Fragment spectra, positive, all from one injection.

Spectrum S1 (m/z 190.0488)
1. 89.0381;8 <C7H5+>
2. 91.0537;6 <C7H7+ (loss of C3HNO3)>
3. 92.0484;10
4. 106.0623;5
5. 107.0493;7 <C7H7O+ (loss of C3HNO2)>
6. 116.0481;68 <C8H6N+ (loss of C2H2O3)>
7. 117.0535;8
8. 133.0509;4
9. 134.0592;31 <C8H8NO+ (loss of C2O2)>
10. 144.0431;96 <C9H6NO+ (loss of CH2O2)>
11. 145.0440;5
12. 148.0391;22
13. 149.0429;6
14. 162.0542;100 <C9H8NO2+ (loss of CO)>
15. 163.0563;7
Result: Level 3: related to the [M+H]+ ion of 3-Cyano-7-hydroxycoumarin, N#Cc1cc2ccc(O)cc2oc1=O, with +H2 (+2.0157 Da). That gives C10H7NO3 ([M+H]+). The link is tentative. Retention time: 1.6 min.

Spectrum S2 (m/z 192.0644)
1. 118.0635;6 <C8H8N+ (loss of C2H2O3)>
2. 128.0484;81 <C9H6N+ (loss of CH2O2 + H2O)>
3. 129.0505;6
4. 132.0435;18 <C8H6NO+ from *C1C(=O)Nc2ccccc21>
5. 146.0590;100 <C9H8NO+ (loss of CH2O2)>
6. 147.0622;8
Result: Putatively (2-oxo-2,3-dihydro-1H-indol-3-yl)acetic acid (C10H9NO3, [M+H]+): O=C(O)CC1C(=O)Nc2ccccc21. Retention time: 2.5 min.

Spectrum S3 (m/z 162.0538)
1. 89.0376;36 <C7H5+ (loss of C2H3NO2)>
2. 107.0491;9 <C7H7O+ (loss of C2HNO)>
3. 116.0482;100 <C8H6N+ (loss of CH2O2)>
4. 117.0526;10
5. 134.0587;15 <C8H8NO+ (loss of CO)>
6. 144.0438;63 <C9H6NO+ (loss of H2O)>
7. 145.0485;5
8. 162.0535;26 <C9H8NO2+ (precursor)>
Result: The ion is C9H8NO2+. Class: Quinolines and derivatives. (p = 1.00). Retention time: 1.6 min.

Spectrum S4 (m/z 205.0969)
1. 115.0525;20 <C9H7+ (loss of C2H6N2O2)>
2. 117.0609;11
3. 118.0644;94 <C8H8N+ from *c1c[nH]c2ccccc12>
4. 130.0647;12 <C9H8N+ indolylmethyl (quinolinium)>
5. 131.0695;4
6. 132.0804;26 <C9H10N+ from *Cc1c[nH]c2ccccc12>
7. 142.0639;19 <C10H8N+ (loss of CH5NO2)>
8. 143.0715;36 <C10H9N+•>
9. 144.0790;50 <C10H10N+ (loss of CH3NO2)>
10. 145.0809;4
11. 146.0587;100 <C9H8NO+ (loss of C2H5NO)>
12. 147.0614;8
13. 159.0900;14 <C10H11N2+ tryptophan immonium>
14. 170.0592;13 <C11H8NO+ (loss of H2O + NH3)>
15. 188.0693;16 <C11H10NO2+ (loss of NH3)>
Result: Level 2: Tryptophan | C11H12N2O2 | [M+H]+ | NC(Cc1c[nH]c2ccccc12)C(=O)O. Retention time: 0.9 min.

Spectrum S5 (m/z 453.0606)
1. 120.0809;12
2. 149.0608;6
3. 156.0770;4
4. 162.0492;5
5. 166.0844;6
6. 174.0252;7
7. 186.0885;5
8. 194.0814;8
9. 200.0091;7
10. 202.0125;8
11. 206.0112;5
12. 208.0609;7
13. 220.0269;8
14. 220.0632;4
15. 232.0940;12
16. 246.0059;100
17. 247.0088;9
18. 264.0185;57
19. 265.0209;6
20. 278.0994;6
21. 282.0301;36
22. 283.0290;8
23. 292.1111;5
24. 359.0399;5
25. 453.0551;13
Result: Not annotated. Retention time: 1.6 min.

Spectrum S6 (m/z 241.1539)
1. 70.0651;1 <C4H8N+>
2. 72.0813;1 <C4H10N+>
3. 84.0803;6 <C5H10N+>
4. 98.0585;1 <C5H8NO+>
5. 98.0953;2 <C6H12N+>
6. 110.0692;1
7. 114.0550;1 <C5H8NO2+>
8. 116.0696;1 <C5H10NO2+>
9. 123.0440;1 <C7H7O2+>
10. 124.0759;1 <C7H10NO+>
11. 126.0549;1 <C6H8NO2+>
12. 128.1063;5 <C7H14NO+>
13. 129.1052;1
14. 131.0501;1
15. 136.0746;2 <C8H10NO+>
16. 144.1009;2 <C7H14NO2+ (loss of C5H7NO)>
17. 148.0750;1 <C9H10NO+ (loss of C3H11NO2)>
18. 155.0321;1
19. 158.0805;1 <C7H12NO3+ (loss of C5H9N)>
20. 163.0859;1 <C9H11N2O+ (loss of C3H10O2)>
21. 168.0696;1
22. 168.1005;3 <C9H14NO2+ (loss of C3H7NO)>
23. 177.1012;1 <C10H13N2O+ (loss of C2H8O2)>
24. 196.0961;10 <C10H14NO3+ (loss of C2H7N)>
25. 197.0991;1
26. 198.1105;1 <C10H16NO3+ (loss of C2H5N)>
27. 213.1594;1 <C11H21N2O2+ (loss of CO)>
28. 241.1535;100 <C12H21N2O3+ (precursor)>
Result: The ion is C12H21N2O3+. (p = 0.95). Retention time: 0.4 min.

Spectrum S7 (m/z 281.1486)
1. 72.0811;4 <C4H10N+>
2. 84.0799;3 <C5H10N+>
3. 103.0528;4 <C8H7+>
4. 105.0707;6
5. 107.0482;14 <C7H7O+>
6. 119.0483;4 <C8H7O+>
7. 120.0805;4 <C8H10N+>
8. 123.0448;3
9. 123.0788;5 <C8H11O+>
10. 131.0489;4 <C9H7O+>
11. 133.0631;10 <C9H9O+>
12. 134.0589;78 <C8H8NO+>
13. 135.0631;5
14. 136.0755;6 <C8H10NO+>
15. 147.0441;7 <C9H7O2+>
16. 148.0741;9 <C9H10NO+>
17. 151.1217;5 <C9H15N2+>
18. 165.0573;5
19. 174.1007;4
20. 176.0694;20 <C10H10NO2+>
21. 180.0651;5 <C9H10NO3+>
22. 235.1437;64 <C13H19N2O2+ (loss of CH2O2)>
23. 236.1459;7
24. 281.1480;100 <C14H21N2O4+ (precursor)>
Result: Tentative composition C14H21N2O4+. (p = 0.90). Retention time: 0.6 min.
Structure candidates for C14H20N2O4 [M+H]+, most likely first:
- 0.17 CCC(C)C(N=Cc1c(CO)cnc(C)c1O)C(=O)O
- 0.03 Val-Tyr, CC(C)C(N)C(=O)NC(Cc1ccc(O)cc1)C(=O)O
- 0.80 none of these

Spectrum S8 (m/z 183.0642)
1. 68.9960;5 <C3HO2+>
2. 77.0391;7 <C6H5+>
3. 81.0679;7
4. 91.0532;21 <C7H7+ (loss of C2H4O4)>
5. 95.0480;7 <C6H7O+ (loss of C3H4O3)>
6. 97.9669;9
7. 109.0647;10 <C7H9O+ (loss of C2H2O3)>
8. 119.0471;10
9. 123.0432;100 <C7H7O2+ (loss of C2H4O2)>
10. 124.0454;8
11. 137.0582;79 <C8H9O2+ (loss of CH2O2)>
12. 138.0613;5
Result: Likely formula C9H10O4 ([M+H]+, ion C9H11O4+). (p = 1.00). Retention time: 1.1 min.
Structure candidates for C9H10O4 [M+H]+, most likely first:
- 0.29 3,5-Dihydroxyphenylpropionoic acid, O=C(O)CCc1cc(O)cc(O)c1
- 0.03 O=C(O)CCC1=CC(=O)C(O)C=C1 (in silico)
- 0.03 Hydroxyphenyllactic acid, O=C(O)C(O)Cc1ccc(O)cc1
- 0.65 none of these

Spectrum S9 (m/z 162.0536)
1. 89.0384;30 <C7H5+ (loss of C2H3NO2)>
2. 106.0647;8 <C7H8N+ (loss of C2O2)>
3. 107.0468;6
4. 116.0487;100 <C8H6N+ (loss of CH2O2)>
5. 117.0515;10
6. 133.0520;5
7. 134.0584;27 <C8H8NO+ (loss of CO)>
8. 144.0437;62 <C9H6NO+ (loss of H2O)>
9. 145.0471;7
10. 162.0546;38 <C9H8NO2+ (precursor)>
Result: The ion is C9H8NO2+. Class: Quinolines and derivatives. (p = 1.00). Retention time: 1.5 min.

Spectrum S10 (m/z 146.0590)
1. 77.0379;5 <C6H5+ (loss of C3H3NO)>
2. 91.0534;21 <C7H7+ (loss of C2HNO)>
3. 101.0368;5
4. 117.0569;7
5. 128.0486;100 <C9H6N+ (loss of H2O)>
6. 129.0453;20
7. 146.0587;14 <C9H8NO+ (precursor)>
Result: The ion is C9H8NO+. (p = 1.00). Retention time: 2.5 min.

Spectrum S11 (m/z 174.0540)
1. 88.0136;4
2. 91.0549;8
3. 101.0379;8 <C8H5+ (loss of C2H3NO2)>
4. 104.0476;9
5. 128.0478;100 <C9H6N+ (loss of CH2O2)>
6. 129.0546;19
7. 130.0618;11
8. 132.0427;23 <C8H6NO+ (loss of C2H2O)>
9. 133.0495;7
10. 146.0595;34 <C9H8NO+ (loss of CO)>
Result: The ion is C10H8NO2+. (p = 1.00). Retention time: 2.5 min.
Structure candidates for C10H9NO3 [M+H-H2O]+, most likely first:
- 0.30 (2-oxo-2,3-dihydro-1H-indol-3-yl)acetic acid, O=C(O)CC1C(O)=Nc2ccccc21
- 0.70 none of these

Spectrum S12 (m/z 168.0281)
1. 66.0331;16 <C4H4N+>
2. 84.9592;13
3. 94.0283;78 <C5H4NO+ (loss of C2H2O3)>
4. 103.0513;14
5. 120.0780;14
6. 122.0225;100 <C6H4NO2+ (loss of CH2O2)>
7. 124.0421;4
8. 140.0332;15 <C6H6NO3+ (loss of CO)>
9. 150.0153;4
Result: Likely formula C7H5NO4 ([M+H]+, ion C7H6NO4+). (p = 0.99). Retention time: 0.4 min.
Structure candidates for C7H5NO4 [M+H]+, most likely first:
- 0.24 2,6-Pyridinedicarboxylic acid, O=C(O)c1cccc(C(=O)O)n1
- 0.05 4-formyl-6-oxo-1H-pyridine-2-carboxylic acid, O=Cc1cc(C(=O)O)[nH]c(=O)c1
- 0.04 6-formyl-5-hydroxypyridine-2-carboxylic acid, O=Cc1nc(C(=O)O)ccc1O
- 0.67 none of these

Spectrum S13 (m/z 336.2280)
1. 84.0777;7
2. 107.0484;36 <C7H7O+>
3. 136.0741;5 <C8H10NO+>
4. 137.0572;5
5. 149.0582;9 <C9H9O2+>
6. 192.0680;6
7. 206.1171;100 <C12H16NO2+>
8. 207.1207;21
9. 247.0584;11
10. 318.2154;6 <C18H28N3O2+ (loss of H2O)>
11. 319.2046;7
12. 336.2259;33 <C18H30N3O3+ (precursor)>
Result: Likely formula C18H29N3O3 ([M+H]+, ion C18H30N3O3+). Class: Phenols. (p = 0.96). Retention time: 1.5 min.
Structure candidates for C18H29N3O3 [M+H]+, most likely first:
- 0.22 CC(=O)NCCCCNCCCNC(=O)CCc1ccc(O)cc1 (in silico)
- 0.78 none of these

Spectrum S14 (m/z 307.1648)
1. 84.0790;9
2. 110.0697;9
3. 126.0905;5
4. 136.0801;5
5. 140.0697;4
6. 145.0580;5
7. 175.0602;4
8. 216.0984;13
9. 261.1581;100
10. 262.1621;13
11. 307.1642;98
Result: No annotation. Retention time: 0.7 min.

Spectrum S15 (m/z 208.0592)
1. 116.0482;16 <C8H6N+ (loss of C2H4O4)>
2. 134.0589;13 <C8H8NO+ (loss of C2H2O3)>
3. 144.0432;37 <C9H6NO+ (loss of CH2O2 + H2O)>
4. 148.0382;7 <C8H6NO2+ (loss of C2H4O2)>
5. 162.0538;100 <C9H8NO2+ (loss of CH2O2)>
6. 163.0575;7
Result: Likely formula C10H9NO4 ([M+H]+, ion C10H10NO4+). Class: Indoles and derivatives. (p = 1.00). Retention time: 1.5 min.
Structure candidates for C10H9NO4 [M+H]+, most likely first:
- 0.14 2-(7-hydroxy-2-oxo-1,3-dihydroindol-3-yl)acetic acid, O=C(O)CC1C(=O)Nc2c(O)cccc21
- 0.05 2-(6-hydroxy-2-oxo-1,3-dihydroindol-3-yl)acetic acid, O=C(O)CC1C(=O)Nc2cc(O)ccc21
- 0.03 2-(5-hydroxy-2-oxo-1,3-dihydroindol-3-yl)acetic acid, O=C(O)CC1C(=O)Nc2ccc(O)cc21 (in silico)
- 0.78 none of these

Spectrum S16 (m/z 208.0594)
1. 116.0489;11 <C8H6N+ (loss of C2H4O4)>
2. 134.0584;12 <C8H8NO+ (loss of C2H2O3)>
3. 135.0625;5
4. 140.9579;5
5. 144.0431;30 <C9H6NO+ (loss of CH2O2 + H2O)>
6. 158.9691;5
7. 162.0542;100 <C9H8NO2+ (loss of CH2O2)>
Result: Likely formula C10H9NO4 ([M+H]+, ion C10H10NO4+). (p = 0.98). Retention time: 1.5 min.
Structure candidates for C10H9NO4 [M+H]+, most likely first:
- 0.14 2-(7-hydroxy-2-oxo-1,3-dihydroindol-3-yl)acetic acid, O=C(O)CC1C(=O)Nc2c(O)cccc21
- 0.05 2-(6-hydroxy-2-oxo-1,3-dihydroindol-3-yl)acetic acid, O=C(O)CC1C(=O)Nc2cc(O)ccc21
- 0.03 2-(5-hydroxy-2-oxo-1,3-dihydroindol-3-yl)acetic acid, O=C(O)CC1C(=O)Nc2ccc(O)cc21 (in silico)
- 0.78 none of these

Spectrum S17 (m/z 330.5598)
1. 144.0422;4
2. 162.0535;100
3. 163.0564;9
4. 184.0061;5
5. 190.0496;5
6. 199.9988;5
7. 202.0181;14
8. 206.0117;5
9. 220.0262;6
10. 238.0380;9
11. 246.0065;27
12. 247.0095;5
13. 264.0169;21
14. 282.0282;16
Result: No annotation. Retention time: 1.6 min.

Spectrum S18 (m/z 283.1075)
1. 96.0444;9 <C5H6NO+>
2. 118.0637;28 <C8H8N+>
3. 142.0657;5
4. 143.0724;11 <C10H9N+•>
5. 144.0798;30 <C10H10N+>
6. 146.0585;100 <C9H8NO+>
7. 147.0596;6
8. 167.0678;12
9. 170.0585;10 <C11H8NO+>
10. 188.0691;32 <C11H10NO2+ (loss of C5H5NO)>
11. 189.0727;6
Result: The ion is C16H15N2O3+. (p = 0.94). Retention time: 2.4 min.
Structure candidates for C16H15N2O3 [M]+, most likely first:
- 0.23 O=C(O)C(Cc1c[nH]c2ccccc12)[n+]1cccc(O)c1 (in silico)
- 0.77 none of these

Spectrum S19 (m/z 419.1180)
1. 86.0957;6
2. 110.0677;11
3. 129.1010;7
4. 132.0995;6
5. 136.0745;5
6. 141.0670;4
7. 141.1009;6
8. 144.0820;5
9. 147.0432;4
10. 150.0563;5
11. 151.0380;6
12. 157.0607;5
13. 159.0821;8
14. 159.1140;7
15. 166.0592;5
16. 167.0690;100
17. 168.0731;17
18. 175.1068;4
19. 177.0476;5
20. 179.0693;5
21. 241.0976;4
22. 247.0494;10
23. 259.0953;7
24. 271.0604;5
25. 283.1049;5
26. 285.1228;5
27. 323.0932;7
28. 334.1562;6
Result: Unassigned. Retention time: 2.6 min.

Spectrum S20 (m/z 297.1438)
1. 84.0795;48 <C5H10N+>
2. 107.0493;8 <C7H7O+>
3. 110.0942;7
4. 113.0594;6 <C6H9O2+>
5. 126.0537;92 <C6H8NO2+>
6. 126.0888;6
7. 127.0562;5
8. 130.0848;21 <C6H12NO2+>
9. 137.0581;6 <C8H9O2+>
10. 138.0563;6
11. 154.0848;11 <C8H12NO2+>
12. 162.0547;7 <C9H8NO2+>
13. 164.0704;11 <C9H10NO2+>
14. 172.0951;4 <C8H14NO3+>
15. 175.0387;8
16. 192.0291;10
17. 192.1008;57 <C11H14NO2+>
18. 193.1048;5
19. 194.0813;4
20. 194.1147;16
21. 210.1099;38 <C11H16NO3+ (loss of C3H5NO2)>
22. 211.1162;7
23. 218.0467;4
24. 253.1534;5 <C13H21N2O3+ (loss of CO2)>
25. 255.1331;26 <C12H19N2O4+ (loss of C2H2O)>
26. 256.1361;7
27. 295.1662;6
28. 297.1445;100 <C14H21N2O5+ (precursor)>
Result: Likely formula C14H20N2O5 ([M+H]+, ion C14H21N2O5+). (p = 0.91). Retention time: 0.7 min.
Structure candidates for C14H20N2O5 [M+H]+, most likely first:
- 0.07 CC(=O)NC(CCCCn1cc(O)c(=O)cc1C)C(=O)O (in silico)
- 0.05 CC(=O)NC(CCCCn1ccc(=O)c(O)c1C)C(=O)O (in silico)
- 0.04 CC(=O)NC(CCCCNCC(=O)c1ccco1)C(=O)O (in silico)
- 0.84 none of these

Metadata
Sample origin: Mus musculus
Instrument: maXis
Sample: time: day 15; method: C18 reverse phase, positive ESI, Bruker maXis Impact; sex: female; health: unhealthy (Salmonella infected); extract: 50% methanol; material: feces; treatment: Salmonella infection
Title: SEED - Mouse Fecal Samples
